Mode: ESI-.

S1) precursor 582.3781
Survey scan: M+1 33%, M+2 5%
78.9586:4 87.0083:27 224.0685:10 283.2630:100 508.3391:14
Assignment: [M+CH3COO]- of C26H54NO7P. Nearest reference: LPC 18:0; the fit is partial. Compound class: lysophosphatidylcholine. RT = 300 s Collision energy 35.
Annotated peaks: m/z 78.9586 O3P-; m/z 224.0685 C7H15NO5P-; m/z 283.2630 C18H35O2-

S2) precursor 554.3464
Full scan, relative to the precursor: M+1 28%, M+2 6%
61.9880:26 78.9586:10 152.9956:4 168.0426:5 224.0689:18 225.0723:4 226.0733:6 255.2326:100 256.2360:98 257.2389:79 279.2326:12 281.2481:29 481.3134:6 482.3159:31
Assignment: Ion formula C26H53NO9P-; adduct and structure open. RT = 300 s Collision energy 35.
Annotated peaks: m/z 78.9586 O3P-; m/z 152.9956 C3H6O5P-; m/z 168.0426 C4H11NO4P-; m/z 224.0689 C7H15NO5P-; m/z 255.2326 C16H31O2-; m/z 279.2326 C18H31O2-; m/z 281.2481 C18H33O2-

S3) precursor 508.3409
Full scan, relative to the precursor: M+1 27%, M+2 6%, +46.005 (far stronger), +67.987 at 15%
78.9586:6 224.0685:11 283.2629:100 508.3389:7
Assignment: Ion formula C25H51NO7P-; adduct and structure open. Likely class: Glycerophospholipids. RT = 300 s Collision energy 35.
Annotated peaks: m/z 78.9586 O3P-; m/z 224.0685 C7H15NO5P-; m/z 283.2629 C18H35O2-; m/z 508.3389 C25H51NO7P- (precursor)

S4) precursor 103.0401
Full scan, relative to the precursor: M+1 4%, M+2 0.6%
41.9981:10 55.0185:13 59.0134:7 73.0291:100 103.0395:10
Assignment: Ion formula C4H7O3-; adduct and structure open. RT = 301 s Collision energy 35.
Annotated peaks: m/z 55.0185 C3H3O- (CH4O2 lost); m/z 59.0134 C2H3O2- (C2H4O lost); m/z 73.0291 C3H5O2- (CH2O lost); m/z 103.0395 C4H7O3- (precursor)

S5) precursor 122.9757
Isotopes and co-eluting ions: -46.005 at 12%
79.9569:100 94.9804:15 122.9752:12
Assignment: Ion formula C2H3O4S-; adduct and structure open. Likely class: Organic sulfonic acids and derivatives. RT = 301 s Collision energy 35.
Annotated peaks: m/z 94.9804 CH3O3S- (CO lost); m/z 122.9752 C2H3O4S- (precursor)

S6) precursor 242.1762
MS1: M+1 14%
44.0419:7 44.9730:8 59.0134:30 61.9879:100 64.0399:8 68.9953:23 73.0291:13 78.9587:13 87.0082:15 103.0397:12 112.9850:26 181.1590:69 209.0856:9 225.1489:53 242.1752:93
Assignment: Ion formula C13H24NO3-; adduct and structure open. RT = 302 s Collision energy 35.
Annotated peaks: m/z 59.0134 C2H3O2-; m/z 64.0399 CH6NO2-; m/z 73.0291 C3H5O2-; m/z 87.0082 C3H3O3-; m/z 103.0397 C4H7O3-; m/z 181.1590 C12H21O- (CH3NO2 lost); m/z 225.1489 C13H21O3- (NH3 lost); m/z 242.1752 C13H24NO3- (precursor)

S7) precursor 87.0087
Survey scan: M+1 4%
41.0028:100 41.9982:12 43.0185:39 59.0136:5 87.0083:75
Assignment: Ion formula C3H3O3-; adduct and structure open. RT = 303 s Collision energy 35.
Annotated peaks: m/z 41.0028 C2HO- (CH2O2 lost); m/z 43.0185 C2H3O- (CO2 lost); m/z 59.0136 C2H3O2- (CO lost); m/z 87.0083 C3H3O3- (precursor)

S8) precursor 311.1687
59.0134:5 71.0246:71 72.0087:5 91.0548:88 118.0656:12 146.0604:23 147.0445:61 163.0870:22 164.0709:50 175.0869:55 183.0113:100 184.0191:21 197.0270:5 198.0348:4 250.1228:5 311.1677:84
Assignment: C17H27O3S-; most likely C17H28O3S as [M-H]-. No structure assigned. Likely class: Benzene and substituted derivatives. RT = 304 s Collision energy 35.
Candidates for C17H28O3S [M-H]-, with the chance of each: 4-undecan-6-ylbenzenesulfonic acid, CCCCCC(CCCCC)c1ccc(S(=O)(=O)O)cc1: 4%; 4-undecan-2-ylbenzenesulfonic acid, CCCCCCCCCC(C)c1ccc(S(=O)(=O)O)cc1: 4%; 4-undecan-3-ylbenzenesulfonic acid, CCCCCCCCC(CC)c1ccc(S(=O)(=O)O)cc1: 3%; C11-LAS, CCCCCCC(CCCC)c1ccc(S(=O)(=O)O)cc1: 3%; none of these: 86%
Annotated peaks: m/z 59.0134 C2H3O2-; m/z 91.0548 C7H7-; m/z 147.0445 C9H7O2-; m/z 183.0113 C8H7O3S-; m/z 184.0191 C8H8O3S-•; m/z 197.0270 C9H9O3S-; m/z 311.1677 C17H27O3S- (precursor)

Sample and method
Organism or sample type: Homo sapiens
Mass spectrometer: Thermo Orbitrap Fusion Lumos Tribrid
Preparation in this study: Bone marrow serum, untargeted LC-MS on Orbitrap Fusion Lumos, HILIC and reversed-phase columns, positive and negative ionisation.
Material: bone marrow serum
Clinical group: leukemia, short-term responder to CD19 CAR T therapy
Method: HILIC negative
Time: day 28 after CAR T infusion
Treatment: CD19 CAR T cell therapy
Project: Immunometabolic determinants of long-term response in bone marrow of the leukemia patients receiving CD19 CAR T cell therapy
